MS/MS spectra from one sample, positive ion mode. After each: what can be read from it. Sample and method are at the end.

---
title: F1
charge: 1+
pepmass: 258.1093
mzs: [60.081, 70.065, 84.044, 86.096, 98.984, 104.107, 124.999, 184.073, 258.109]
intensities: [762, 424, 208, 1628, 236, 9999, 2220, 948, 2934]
Not annotated. Eluted at 0.3 min.

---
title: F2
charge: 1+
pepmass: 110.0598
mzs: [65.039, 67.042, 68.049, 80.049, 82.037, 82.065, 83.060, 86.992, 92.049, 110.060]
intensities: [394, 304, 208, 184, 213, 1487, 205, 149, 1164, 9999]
C6H8NO+; most likely C6H7NO as [M+H]+. No structure assigned. (p = 0.72). Eluted at 0.4 min.
Annotated peaks: 110.060: precursor | 92.049: C6H6N+ loss of H2O | 82.065: C5H8N+ loss of CO | 80.049: C5H6N+ loss of CH2O | 68.049: C4H6N+ loss of C2H2O | 65.039: C5H5+ loss of CH3NO

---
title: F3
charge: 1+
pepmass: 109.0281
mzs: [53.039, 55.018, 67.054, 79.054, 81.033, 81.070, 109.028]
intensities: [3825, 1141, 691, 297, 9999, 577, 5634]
The ion is C6H5O2+. (p = 1.00). Eluted at 0.4 min.
Annotated peaks: 109.028: precursor | 81.033: C5H5O+ loss of CO | 55.018: C3H3O+ loss of C3H2O | 53.039: C4H5+ loss of C2O2

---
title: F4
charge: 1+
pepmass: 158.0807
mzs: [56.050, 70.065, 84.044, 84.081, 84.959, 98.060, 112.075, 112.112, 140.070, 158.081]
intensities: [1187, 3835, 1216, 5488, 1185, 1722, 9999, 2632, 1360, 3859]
C7H12NO3+; most likely C7H11NO3 as [M+H]+. No structure assigned. (p = 0.71). Eluted at 0.5 min.
Annotated peaks: 158.081: precursor | 140.070: C7H10NO2+ loss of H2O | 112.075: C6H10NO+ loss of CH2O2 | 98.060: C5H8NO+ loss of C2H4O2 | 84.081: C5H10N+ loss of C2H2O3 | 84.044: C4H6NO+ loss of C3H6O2 | 70.065: C4H8N+ loss of C3H4O3 | 56.050: C3H6N+ loss of C4H6O3

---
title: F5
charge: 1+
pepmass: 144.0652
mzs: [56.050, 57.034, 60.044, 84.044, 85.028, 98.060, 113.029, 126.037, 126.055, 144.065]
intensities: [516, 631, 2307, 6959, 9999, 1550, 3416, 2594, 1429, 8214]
The ion is C6H10NO3+. (p = 1.00). Eluted at 0.5 min.
Annotated peaks: 144.065: precursor | 126.055: C6H8NO2+ loss of H2O | 98.060: C5H8NO+ loss of CH2O2 | 85.028: C4H5O2+ loss of C2H5NO | 84.044: C4H6NO+ loss of C2H4O2 | 60.044: C2H6NO+ loss of C4H4O2 | 57.034: C3H5O+ loss of C3H5NO2 | 56.050: C3H6N+ loss of C3H4O3

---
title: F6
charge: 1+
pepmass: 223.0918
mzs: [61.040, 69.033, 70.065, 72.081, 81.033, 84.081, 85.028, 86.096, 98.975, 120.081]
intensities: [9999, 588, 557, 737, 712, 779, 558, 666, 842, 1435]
C7H15N2O6+; most likely C7H14N2O6 as [M+H]+. No structure assigned. (p = 0.93). Eluted at 0.5 min.
Annotated peaks: 86.096: C5H12N+ loss of C2H3NO6 | 85.028: C4H5O2+ loss of C3H10N2O4 | 84.081: C5H10N+ loss of C2H5NO6 | 81.033: C5H5O+ loss of C2H10N2O5 | 72.081: C4H10N+ loss of C3H5NO6 | 70.065: C4H8N+ loss of C3H7NO6 | 69.033: C4H5O+ loss of C3H10N2O5
Possible structures for C7H14N2O6 [M+H]+ (probability): NC(=O)NC1OC(CO)C(O)C(O)C1O, p=15% | N=C(N)OC1OC(CO)C(O)C(O)C1O (in silico), p=3% | something else, p=82%

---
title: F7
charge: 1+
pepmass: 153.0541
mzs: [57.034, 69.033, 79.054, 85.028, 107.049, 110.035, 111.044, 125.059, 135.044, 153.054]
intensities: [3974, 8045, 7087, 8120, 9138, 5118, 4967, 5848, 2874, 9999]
The ion is C8H9O3+. (p = 1.00). Eluted at 0.7 min.
Annotated peaks: 153.054: precursor | 135.044: C8H7O2+ loss of H2O | 125.059: C7H9O2+ loss of CO | 111.044: C6H7O2+ loss of C2H2O | 107.049: C7H7O+ loss of CH2O2 | 85.028: C4H5O2+ loss of C4H4O | 79.054: C6H7+ loss of C2H2O3 | 69.033: C4H5O+ loss of C4H4O2 | 57.034: C3H5O+ loss of C5H4O2

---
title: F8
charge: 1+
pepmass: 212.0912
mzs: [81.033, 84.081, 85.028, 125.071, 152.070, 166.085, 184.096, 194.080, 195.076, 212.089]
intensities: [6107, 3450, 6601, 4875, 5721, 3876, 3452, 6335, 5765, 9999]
Unknown. Eluted at 0.7 min.

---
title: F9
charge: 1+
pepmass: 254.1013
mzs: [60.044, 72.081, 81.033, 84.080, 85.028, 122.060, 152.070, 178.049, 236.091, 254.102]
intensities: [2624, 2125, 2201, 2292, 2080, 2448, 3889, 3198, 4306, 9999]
The ion is C12H16NO5+. (p = 0.99). Eluted at 0.7 min.
Annotated peaks: 254.102: precursor | 236.091: C12H14NO4+ loss of H2O | 178.049: C9H8NO3+ loss of C3H8O2 | 152.070: C8H10NO2+ loss of C4H6O3 | 122.060: C7H8NO+ loss of C5H8O4 | 85.028: C4H5O2+ loss of C8H11NO3 | 84.080: C5H10N+ loss of C7H6O5 | 81.033: C5H5O+ loss of C7H11NO4 | 72.081: C4H10N+ loss of C8H6O5 | 60.044: C2H6NO+ loss of C10H10O4
Possible structures for C12H17NO6 [M+H-H2O]+ (probability): 2-(4-hydroxyanilino)-6-(hydroxymethyl)oxane-3,4,5-triol, OCC1OC(Nc2ccc(O)cc2)C(O)C(O)C1O, p=9% | P-aminophenyl-alpha-galactopyranoside, Nc1ccc(OC2OC(CO)C(O)C(O)C2O)cc1, p=8% | something else, p=83%

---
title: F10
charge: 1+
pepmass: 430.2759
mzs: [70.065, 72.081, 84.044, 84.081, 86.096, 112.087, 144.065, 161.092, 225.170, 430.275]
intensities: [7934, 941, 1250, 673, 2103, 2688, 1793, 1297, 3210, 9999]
C18H36N7O5+; most likely C18H35N7O5 as [M+H]+. No structure assigned. (p = 0.97). Eluted at 0.8 min.
Annotated peaks: 430.275: precursor | 225.170: C11H21N4O+ | 161.092: C6H13N2O3+ | 144.065: C6H10NO3+ | 112.087: C5H10N3+ | 86.096: C5H12N+ | 84.081: C5H10N+ | 84.044: C4H6NO+ | 72.081: C4H10N+ | 70.065: C4H8N+

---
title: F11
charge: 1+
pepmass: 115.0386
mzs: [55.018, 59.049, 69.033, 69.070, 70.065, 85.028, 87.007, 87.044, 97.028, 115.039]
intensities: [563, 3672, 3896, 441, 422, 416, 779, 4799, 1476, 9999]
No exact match. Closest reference: 4-Hydroxy-6-methyl-2-pyrone, Cc1cc(O)cc(=O)o1 ([M+H]+ 127.0390), shifted by -12.0000 (-C). (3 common, 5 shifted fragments) Formula C5H6O3, [M+H]+. The link is tentative. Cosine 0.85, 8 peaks. Eluted at 0.8 min.
Annotated peaks: 115.039: precursor | 97.028: C5H5O2+ loss of H2O | 87.044: C4H7O2+ loss of CO | 87.007: C3H3O3+ loss of C2H4 | 85.028: C4H5O2+ loss of CH2O | 69.033: C4H5O+ loss of CH2O2 | 59.049: C3H7O+ loss of C2O2 | 55.018: C3H3O+ loss of C2H4O2

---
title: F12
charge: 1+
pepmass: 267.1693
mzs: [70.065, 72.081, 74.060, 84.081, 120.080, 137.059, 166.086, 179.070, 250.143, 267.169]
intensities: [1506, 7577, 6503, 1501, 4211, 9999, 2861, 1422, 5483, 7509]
The ion is C14H23N2O3+. (p = 0.99). Eluted at 0.9 min.
Annotated peaks: 267.169: precursor | 250.143: C14H20NO3+ loss of NH3 | 179.070: C10H11O3+ loss of C4H12N2 | 166.086: C9H12NO2+ loss of C5H11NO | 137.059: C8H9O2+ loss of C6H14N2O | 120.080: C8H10N+ loss of C6H13NO3 | 84.081: C5H10N+ loss of C9H13NO3 | 74.060: C3H8NO+ loss of C11H15NO2 | 72.081: C4H10N+ loss of C10H13NO3 | 70.065: C4H8N+ loss of C10H15NO3

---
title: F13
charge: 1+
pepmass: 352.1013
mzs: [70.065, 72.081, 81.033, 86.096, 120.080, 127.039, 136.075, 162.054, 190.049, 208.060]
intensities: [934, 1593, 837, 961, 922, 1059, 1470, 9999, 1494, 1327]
The ion is C16H18NO8+. (p = 0.99). Eluted at 0.9 min.
Annotated peaks: 208.060: C10H10NO4+ loss of C6H8O4 | 190.049: C10H8NO3+ loss of C6H10O5 | 162.054: C9H8NO2+ loss of C7H10O6 | 136.075: C8H10NO+ | 127.039: C6H7O3+ | 120.080: C8H10N+ | 86.096: C5H12N+ | 81.033: C5H5O+ | 72.081: C4H10N+ | 70.065: C4H8N+

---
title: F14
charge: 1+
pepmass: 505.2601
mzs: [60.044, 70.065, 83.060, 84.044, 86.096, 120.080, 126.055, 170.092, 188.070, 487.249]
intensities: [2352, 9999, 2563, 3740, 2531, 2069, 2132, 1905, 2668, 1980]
C20H37N6O9+; most likely C20H36N6O9 as [M+H]+. No structure assigned. (p = 0.95). Eluted at 1.0 min.
Annotated peaks: 487.249: C20H35N6O8+ loss of H2O | 188.070: C11H10NO2+ | 170.092: C7H12N3O2+ | 126.055: C6H8NO2+ | 120.080: C8H10N+ | 86.096: C5H12N+ | 84.044: C4H6NO+ | 83.060: C4H7N2+ | 70.065: C4H8N+ | 60.044: C2H6NO+
Possible structures for C20H36N6O9 [M+H]+ (probability): CC(C)CC(NC(=O)C(C)NC(=O)C(CO)NC(=O)C(CO)NC(=O)C(N)CCC(N)=O)C(=O)O (in silico), p=15% | something else, p=85%

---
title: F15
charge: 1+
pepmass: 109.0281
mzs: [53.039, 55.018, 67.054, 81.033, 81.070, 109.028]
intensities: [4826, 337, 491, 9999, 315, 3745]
The ion is C6H5O2+. (p = 1.00). Eluted at 1.0 min.
Annotated peaks: 109.028: precursor | 81.033: C5H5O+ loss of CO | 53.039: C4H5+ loss of C2O2

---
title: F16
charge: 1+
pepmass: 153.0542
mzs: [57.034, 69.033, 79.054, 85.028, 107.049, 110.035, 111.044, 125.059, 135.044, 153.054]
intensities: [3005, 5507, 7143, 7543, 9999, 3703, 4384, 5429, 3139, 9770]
The ion is C8H9O3+. (p = 1.00). Eluted at 1.0 min.
Annotated peaks: 153.054: precursor | 135.044: C8H7O2+ loss of H2O | 125.059: C7H9O2+ loss of CO | 111.044: C6H7O2+ loss of C2H2O | 107.049: C7H7O+ loss of CH2O2 | 85.028: C4H5O2+ loss of C4H4O | 79.054: C6H7+ loss of C2H2O3 | 69.033: C4H5O+ loss of C4H4O2 | 57.034: C3H5O+ loss of C5H4O2

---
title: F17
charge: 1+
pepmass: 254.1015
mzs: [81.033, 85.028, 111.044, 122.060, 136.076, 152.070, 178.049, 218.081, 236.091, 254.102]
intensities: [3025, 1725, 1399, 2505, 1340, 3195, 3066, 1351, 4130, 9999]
The ion is C12H16NO5+. (p = 0.99). Eluted at 1.1 min.
Annotated peaks: 254.102: precursor | 236.091: C12H14NO4+ loss of H2O | 218.081: C12H12NO3+ loss of 2 H2O | 178.049: C9H8NO3+ loss of C3H8O2 | 152.070: C8H10NO2+ loss of C4H6O3 | 136.076: C8H10NO+ loss of C4H6O4 | 122.060: C7H8NO+ loss of C5H8O4 | 111.044: C6H7O2+ loss of C6H9NO3 | 85.028: C4H5O2+ loss of C8H11NO3 | 81.033: C5H5O+ loss of C7H11NO4

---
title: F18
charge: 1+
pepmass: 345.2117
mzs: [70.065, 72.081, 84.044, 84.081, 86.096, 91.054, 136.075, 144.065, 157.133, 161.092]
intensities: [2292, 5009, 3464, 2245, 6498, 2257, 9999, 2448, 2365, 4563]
C15H29N4O5+; most likely C15H28N4O5 as [M+H]+. No structure assigned. (p = 0.98). Eluted at 1.1 min.
Annotated peaks: 161.092: C6H13N2O3+ loss of C9H16N2O2 | 157.133: C8H17N2O+ loss of C7H12N2O4 | 144.065: C6H10NO3+ | 136.075: C8H10NO+ | 91.054: C7H7+ | 86.096: C5H12N+ | 84.081: C5H10N+ | 84.044: C4H6NO+ | 72.081: C4H10N+ | 70.065: C4H8N+

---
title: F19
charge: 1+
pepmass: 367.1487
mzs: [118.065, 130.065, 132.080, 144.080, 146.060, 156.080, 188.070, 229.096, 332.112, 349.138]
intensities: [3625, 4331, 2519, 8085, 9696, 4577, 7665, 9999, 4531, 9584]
Formula C17H22N2O7, ion [M+H]+. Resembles 1-beta-D-Glucopyranosyl-L-tryptophan (NC(Cc1cn(C2OC(CO)C(O)C(O)C2O)c2ccccc12)C(=O)O) but not peak for peak; possibly an isomer. Eluted at 1.1 min.
Annotated peaks: 332.112: C17H18NO6+ loss of H2O + NH3 | 229.096: C13H13N2O2+ loss of C4H10O5 | 188.070: C11H10NO2+ loss of C6H13NO5 | 156.080: C11H10N+ | 146.060: C9H8NO+ | 144.080: C10H10N+ | 132.080: C9H10N+ | 130.065: C9H8N+ | 118.065: C8H8N+

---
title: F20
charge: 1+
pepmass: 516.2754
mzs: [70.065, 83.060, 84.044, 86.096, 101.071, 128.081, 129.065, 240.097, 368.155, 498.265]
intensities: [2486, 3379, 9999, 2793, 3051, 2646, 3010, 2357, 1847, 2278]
C21H38N7O8+; most likely C21H37N7O8 as [M+H]+. No structure assigned. (p = 0.94). Eluted at 1.2 min.
Annotated peaks: 498.265: C21H36N7O7+ loss of H2O | 368.155: C15H22N5O6+ loss of C6H16N2O2 | 240.097: C10H14N3O4+ | 129.065: C5H9N2O2+ | 128.081: C5H10N3O+ | 101.071: C4H9N2O+ | 86.096: C5H12N+ | 84.044: C4H6NO+ | 83.060: C4H7N2+ | 70.065: C4H8N+
Possible structures for C21H37N7O8 [M+H]+ (probability): CC(C)CC(NC(=O)C(CCC(N)=O)NC(=O)C(CCC(N)=O)NC(=O)C(N)CCC(N)=O)C(=O)O (in silico), p=7% | CCC(C)C(NC(=O)C(CCC(N)=O)NC(=O)C(CCC(N)=O)NC(=O)C(N)CCC(N)=O)C(=O)O (in silico), p=5% | something else, p=88%

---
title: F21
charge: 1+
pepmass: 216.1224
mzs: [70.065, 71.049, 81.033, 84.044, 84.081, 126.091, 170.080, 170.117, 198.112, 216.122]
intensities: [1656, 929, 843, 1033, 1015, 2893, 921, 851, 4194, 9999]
The ion is C10H18NO4+. (p = 0.98). Eluted at 1.2 min.
Annotated peaks: 216.122: precursor | 198.112: C10H16NO3+ loss of H2O | 170.117: C9H16NO2+ loss of CH2O2 | 170.080: C8H12NO3+ loss of C2H6O | 126.091: C7H12NO+ loss of C3H6O3 | 84.081: C5H10N+ loss of C5H8O4 | 84.044: C4H6NO+ loss of C6H12O3 | 81.033: C5H5O+ loss of C5H13NO3 | 71.049: C4H7O+ loss of C6H11NO3 | 70.065: C4H8N+ loss of C6H10O4

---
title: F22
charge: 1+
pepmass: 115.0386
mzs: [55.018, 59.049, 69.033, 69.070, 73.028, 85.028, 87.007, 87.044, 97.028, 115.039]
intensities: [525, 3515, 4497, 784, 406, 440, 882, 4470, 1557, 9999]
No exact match. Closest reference: 4-Hydroxy-6-methyl-2-pyrone, Cc1cc(O)cc(=O)o1 ([M+H]+ 127.0390), shifted by -12.0000 (-C). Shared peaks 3, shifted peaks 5. Ion C5H7O3+, neutral C5H6O3. The link is tentative. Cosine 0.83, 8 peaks. Eluted at 1.2 min.
Annotated peaks: 115.039: precursor | 97.028: C5H5O2+ loss of H2O | 87.044: C4H7O2+ loss of CO | 87.007: C3H3O3+ loss of C2H4 | 85.028: C4H5O2+ loss of CH2O | 73.028: C3H5O2+ loss of C2H2O | 69.033: C4H5O+ loss of CH2O2 | 59.049: C3H7O+ loss of C2O2 | 55.018: C3H3O+ loss of C2H4O2

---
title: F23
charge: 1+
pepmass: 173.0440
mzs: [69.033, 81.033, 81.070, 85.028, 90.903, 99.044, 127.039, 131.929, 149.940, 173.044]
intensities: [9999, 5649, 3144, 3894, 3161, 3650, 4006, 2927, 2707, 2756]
The ion is C7H9O5+. (p = 1.00). Eluted at 1.3 min.
Annotated peaks: 173.044: precursor | 127.039: C6H7O3+ loss of CH2O2 | 99.044: C5H7O2+ loss of C2H2O3 | 85.028: C4H5O2+ loss of C3H4O3 | 81.033: C5H5O+ loss of C2H4O4 | 69.033: C4H5O+ loss of C3H4O4

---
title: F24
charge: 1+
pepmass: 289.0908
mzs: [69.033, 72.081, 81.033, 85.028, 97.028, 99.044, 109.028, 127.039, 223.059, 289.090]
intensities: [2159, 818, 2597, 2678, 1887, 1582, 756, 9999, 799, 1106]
The ion is C12H17O8+. (p = 1.00). Eluted at 1.3 min.
Annotated peaks: 289.090: precursor | 223.059: C11H11O5+ loss of CH6O3 | 127.039: C6H7O3+ loss of C6H10O5 | 109.028: C6H5O2+ loss of C6H12O6 | 99.044: C5H7O2+ loss of C7H10O6 | 97.028: C5H5O2+ loss of C7H12O6 | 85.028: C4H5O2+ | 81.033: C5H5O+ | 69.033: C4H5O+

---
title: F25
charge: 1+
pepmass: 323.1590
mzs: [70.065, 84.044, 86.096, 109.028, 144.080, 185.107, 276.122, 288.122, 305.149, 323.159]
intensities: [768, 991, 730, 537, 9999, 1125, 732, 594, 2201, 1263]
C16H23N2O5+; most likely C16H22N2O5 as [M+H]+. No structure assigned. (p = 0.94). Eluted at 1.3 min.
Annotated peaks: 323.159: precursor | 305.149: C16H21N2O4+ loss of H2O | 288.122: C16H18NO4+ loss of H2O + NH3 | 276.122: C15H18NO4+ loss of CH5NO | 185.107: C12H13N2+ loss of C4H10O5 | 144.080: C10H10N+ loss of C6H13NO5 | 109.028: C6H5O2+ | 86.096: C5H12N+ | 84.044: C4H6NO+ | 70.065: C4H8N+
Possible structures for C16H22N2O5 [M+H]+ (probability): OCC1OC(O)C(NCCc2c[nH]c3ccccc23)C(O)C1O (in silico), p=7% | NCCc1cn(C2OC(CO)C(O)C(O)C2O)c2ccccc12, p=6% | OCC1OC(NCCc2c[nH]c3ccccc23)C(O)C(O)C1O (in silico), p=3% | something else, p=84%

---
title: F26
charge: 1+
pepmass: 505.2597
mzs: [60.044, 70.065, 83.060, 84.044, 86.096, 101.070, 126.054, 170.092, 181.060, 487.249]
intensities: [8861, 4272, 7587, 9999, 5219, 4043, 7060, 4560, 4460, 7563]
C20H37N6O9+; most likely C20H36N6O9 as [M+H]+. No structure assigned. (p = 0.98). Eluted at 1.4 min.
Annotated peaks: 487.249: C20H35N6O8+ loss of H2O | 181.060: C8H9N2O3+ | 170.092: C7H12N3O2+ | 126.054: C6H8NO2+ | 101.070: C4H9N2O+ | 86.096: C5H12N+ | 84.044: C4H6NO+ | 83.060: C4H7N2+ | 70.065: C4H8N+ | 60.044: C2H6NO+
Possible structures for C20H36N6O9 [M+H]+ (probability): CC(C)CC(NC(=O)C(C)NC(=O)C(CO)NC(=O)C(CO)NC(=O)C(N)CCC(N)=O)C(=O)O (in silico), p=15% | something else, p=85%

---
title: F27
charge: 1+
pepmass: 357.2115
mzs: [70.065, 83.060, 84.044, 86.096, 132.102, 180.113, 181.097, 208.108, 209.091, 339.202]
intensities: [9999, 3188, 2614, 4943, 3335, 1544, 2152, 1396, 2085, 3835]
C16H29N4O5+; most likely C16H28N4O5 as [M+H]+. No structure assigned. (p = 0.98). Eluted at 1.5 min.
Annotated peaks: 339.202: C16H27N4O4+ loss of H2O | 209.091: C10H13N2O3+ loss of C6H16N2O2 | 208.108: C10H14N3O2+ loss of C6H15NO3 | 181.097: C9H13N2O2+ loss of C7H16N2O3 | 180.113: C9H14N3O+ loss of C7H15NO4 | 132.102: C6H14NO2+ | 86.096: C5H12N+ | 84.044: C4H6NO+ | 83.060: C4H7N2+ | 70.065: C4H8N+
Possible structures for C16H28N4O5 [M+H]+ (probability): Gln-Pro-Ile, CCC(C)C(NC(=O)C1CCCN1C(=O)C(N)CCC(N)=O)C(=O)O, p=11% | Gln-Ile-Pro, CCC(C)C(NC(=O)C(N)CCC(N)=O)C(=O)N1CCCC1C(=O)O, p=6% | something else, p=83%

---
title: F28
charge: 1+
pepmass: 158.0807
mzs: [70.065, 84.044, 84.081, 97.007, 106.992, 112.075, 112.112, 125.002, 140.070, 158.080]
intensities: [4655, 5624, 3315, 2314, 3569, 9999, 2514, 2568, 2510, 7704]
The ion is C7H12NO3+. (p = 1.00). Eluted at 1.5 min.
Annotated peaks: 158.080: precursor | 140.070: C7H10NO2+ loss of H2O | 112.075: C6H10NO+ loss of CH2O2 | 84.081: C5H10N+ loss of C2H2O3 | 84.044: C4H6NO+ loss of C3H6O2 | 70.065: C4H8N+ loss of C3H4O3
Possible structures (probability): 2-(ethylamino)pentanedioic acid, CCNC(CCC(=O)O)C(=O)O as [M+H-H2O]+, p=10% | 1-ethyl-5-oxopyrrolidine-2-carboxylic acid, CCN1C(=O)CCC1C(=O)O as [M+H]+, p=6% | something else, p=84%

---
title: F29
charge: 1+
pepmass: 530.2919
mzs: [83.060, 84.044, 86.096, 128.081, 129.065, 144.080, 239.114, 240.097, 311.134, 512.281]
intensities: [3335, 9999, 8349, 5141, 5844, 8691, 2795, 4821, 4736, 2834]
C22H40N7O8+; most likely C22H39N7O8 as [M+H]+. No structure assigned. (p = 0.97). Eluted at 1.5 min.
Annotated peaks: 512.281: C22H38N7O7+ loss of H2O | 311.134: C13H19N4O5+ | 240.097: C10H14N3O4+ | 239.114: C10H15N4O3+ | 144.080: C10H10N+ | 129.065: C5H9N2O2+ | 128.081: C5H10N3O+ | 86.096: C5H12N+ | 84.044: C4H6NO+ | 83.060: C4H7N2+

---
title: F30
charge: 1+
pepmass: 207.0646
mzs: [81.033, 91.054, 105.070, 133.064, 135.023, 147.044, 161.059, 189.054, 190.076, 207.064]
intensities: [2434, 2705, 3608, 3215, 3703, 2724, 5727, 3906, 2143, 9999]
The ion is C11H11O4+. (p = 0.99). Eluted at 1.5 min.
Annotated peaks: 207.064: precursor | 189.054: C11H9O3+ loss of H2O | 161.059: C10H9O2+ loss of CH2O2 | 147.044: C9H7O2+ loss of C2H4O2 | 133.064: C9H9O+ loss of C2H2O3 | 105.070: C8H9+ loss of C3H2O4 | 91.054: C7H7+ loss of C4H4O4 | 81.033: C5H5O+ loss of C6H6O3

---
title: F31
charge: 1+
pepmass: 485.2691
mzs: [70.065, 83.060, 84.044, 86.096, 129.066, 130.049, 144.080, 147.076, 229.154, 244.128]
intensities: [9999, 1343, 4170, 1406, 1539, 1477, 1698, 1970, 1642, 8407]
C21H37N6O7+; most likely C21H36N6O7 as [M+H]+. No structure assigned. (p = 0.95). Eluted at 1.5 min.
Annotated peaks: 244.128: C10H18N3O4+ | 229.154: C11H21N2O3+ | 147.076: C5H11N2O3+ | 144.080: C10H10N+ | 130.049: C5H8NO3+ | 129.066: C5H9N2O2+ | 86.096: C5H12N+ | 84.044: C4H6NO+ | 83.060: C4H7N2+ | 70.065: C4H8N+
Possible structures for C21H36N6O7 [M+H]+ (probability): CCC(C)C(NC(=O)C1CCCN1C(=O)C(CCC(N)=O)NC(=O)C(N)CCC(N)=O)C(=O)O (in silico), p=11% | CC(C)CC(NC(=O)C1CCCN1C(=O)C(CCC(N)=O)NC(=O)C(N)CCC(N)=O)C(=O)O (in silico), p=6% | something else, p=83%

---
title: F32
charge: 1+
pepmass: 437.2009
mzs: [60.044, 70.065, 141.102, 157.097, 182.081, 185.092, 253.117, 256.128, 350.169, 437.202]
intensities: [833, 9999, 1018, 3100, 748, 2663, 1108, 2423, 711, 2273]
C20H29N4O7+; most likely C20H28N4O7 as [M+H]+. No structure assigned. Likely class: Polypeptides. (p = 1.00). Eluted at 1.5 min.
Annotated peaks: 437.202: precursor | 350.169: C17H24N3O5+ loss of C3H5NO2 | 256.128: C11H18N3O4+ loss of C9H11NO3 | 253.117: C12H17N2O4+ loss of C8H12N2O3 | 185.092: C8H13N2O3+ | 182.081: C9H12NO3+ | 157.097: C7H13N2O2+ | 141.102: C7H13N2O+ | 70.065: C4H8N+ | 60.044: C2H6NO+
Possible structures for C20H28N4O7 [M+H]+ (probability): CC(NC(=O)C1CCCN1C(=O)C(N)CO)C(=O)NC(Cc1ccc(O)cc1)C(=O)O (in silico), p=22% | something else, p=78%

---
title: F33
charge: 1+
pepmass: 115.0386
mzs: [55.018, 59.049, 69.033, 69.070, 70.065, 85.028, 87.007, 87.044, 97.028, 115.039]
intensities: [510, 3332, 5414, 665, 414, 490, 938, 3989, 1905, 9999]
Ion formula probably C5H7O3+. (p = 0.63). Eluted at 1.6 min.
Annotated peaks: 115.039: precursor | 97.028: C5H5O2+ loss of H2O | 87.044: C4H7O2+ loss of CO | 87.007: C3H3O3+ loss of C2H4 | 85.028: C4H5O2+ loss of CH2O | 69.033: C4H5O+ loss of CH2O2 | 59.049: C3H7O+ loss of C2O2 | 55.018: C3H3O+ loss of C2H4O2

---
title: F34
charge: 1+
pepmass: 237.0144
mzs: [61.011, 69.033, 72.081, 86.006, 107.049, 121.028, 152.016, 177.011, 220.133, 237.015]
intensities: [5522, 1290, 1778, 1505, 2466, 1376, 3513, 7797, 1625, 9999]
C10H9N2OS2+; most likely C10H8N2OS2 as [M+H]+. No structure assigned. (p = 0.94). Eluted at 1.6 min.
Annotated peaks: 237.015: precursor | 177.011: C8H5N2OS+ loss of C2H4S | 152.016: C7H6NOS+ loss of C3H3NS | 107.049: C7H7O+ loss of C3H2N2S2 | 86.006: C3H4NS+ loss of C7H5NOS | 69.033: C4H5O+ loss of C6H4N2S2 | 61.011: C2H5S+ loss of C8H4N2OS
Possible structures for C10H8N2OS2 [M+H]+ (probability): 2-(4,5-dihydro-1,3-thiazol-2-yl)-1,3-benzothiazol-6-ol, Oc1ccc2nc(C3=NCCS3)sc2c1, p=23% | 2-(4,5-dihydro-1,3-thiazol-2-yl)-1,2-benzothiazol-3-one, O=c1c2ccccc2sn1C1=NCCS1, p=13% | something else, p=64%

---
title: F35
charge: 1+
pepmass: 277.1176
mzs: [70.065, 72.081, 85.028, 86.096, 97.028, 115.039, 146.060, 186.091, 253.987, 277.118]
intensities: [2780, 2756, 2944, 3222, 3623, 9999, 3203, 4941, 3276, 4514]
The ion is C14H17N2O4+. (p = 1.00). Eluted at 1.7 min.
Annotated peaks: 277.118: precursor | 186.091: C12H12NO+ loss of C2H5NO3 | 146.060: C9H8NO+ loss of C5H9NO3 | 115.039: C5H7O3+ loss of C9H10N2O | 97.028: C5H5O2+ loss of C9H12N2O2 | 86.096: C5H12N+ loss of C9H5NO4 | 85.028: C4H5O2+ loss of C10H12N2O2 | 72.081: C4H10N+ | 70.065: C4H8N+

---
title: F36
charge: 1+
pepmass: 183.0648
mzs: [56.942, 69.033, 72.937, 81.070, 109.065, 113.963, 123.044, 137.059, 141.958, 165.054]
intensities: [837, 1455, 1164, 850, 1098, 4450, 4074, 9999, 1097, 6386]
C9H11O4+; most likely C9H10O4 as [M+H]+. No structure assigned. (p = 0.97). Eluted at 1.7 min.
Annotated peaks: 165.054: C9H9O3+ loss of H2O | 137.059: C8H9O2+ loss of CH2O2 | 123.044: C7H7O2+ loss of C2H4O2 | 109.065: C7H9O+ loss of C2H2O3 | 81.070: C6H9+ loss of C3H2O4 | 69.033: C4H5O+ loss of C5H6O3
Possible structures for C9H10O4 [M+H]+ (probability): 3,5-Dihydroxyphenylpropionoic acid, O=C(O)CCc1cc(O)cc(O)c1, p=49% | Dictyofuran A, Cc1cc2c(o1)CC(O)C(O)C2=O, p=4% | something else, p=47%

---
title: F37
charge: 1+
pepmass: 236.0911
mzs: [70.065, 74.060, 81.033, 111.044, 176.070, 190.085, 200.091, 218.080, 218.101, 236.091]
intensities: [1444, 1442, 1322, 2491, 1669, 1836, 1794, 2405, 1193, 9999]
The ion is C12H14NO4+. (p = 0.99). Eluted at 1.7 min.
Annotated peaks: 236.091: precursor | 218.080: C12H12NO3+ loss of H2O | 190.085: C11H12NO2+ loss of CH2O2 | 176.070: C10H10NO2+ loss of C2H4O2 | 111.044: C6H7O2+ loss of C6H7NO2 | 81.033: C5H5O+ loss of C7H9NO3 | 74.060: C3H8NO+ loss of C9H6O3 | 70.065: C4H8N+ loss of C8H6O4

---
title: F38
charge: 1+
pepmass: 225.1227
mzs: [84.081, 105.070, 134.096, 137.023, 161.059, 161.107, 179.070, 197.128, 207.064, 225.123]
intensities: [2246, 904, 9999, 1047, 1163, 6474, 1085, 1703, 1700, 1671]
The ion is C11H17N2O3+. (p = 0.96). Eluted at 1.8 min.
Annotated peaks: 225.123: precursor | 197.128: C10H17N2O2+ loss of CO | 179.070: C10H11O3+ loss of CH6N2 | 161.107: C10H13N2+ loss of CH2O2 + H2O | 161.059: C10H9O2+ loss of CH8N2O | 137.023: C7H5O3+ loss of C4H12N2 | 134.096: C9H12N+ loss of C2H5NO3 | 105.070: C8H9+ loss of C3H8N2O3 | 84.081: C5H10N+ loss of C6H7NO3

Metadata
Species: Mus musculus
Instrument: Q Exactive
Method: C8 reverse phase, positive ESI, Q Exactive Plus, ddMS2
Material: stomach tissue
Study: Mice GIMap Stomach Positive
MassIVE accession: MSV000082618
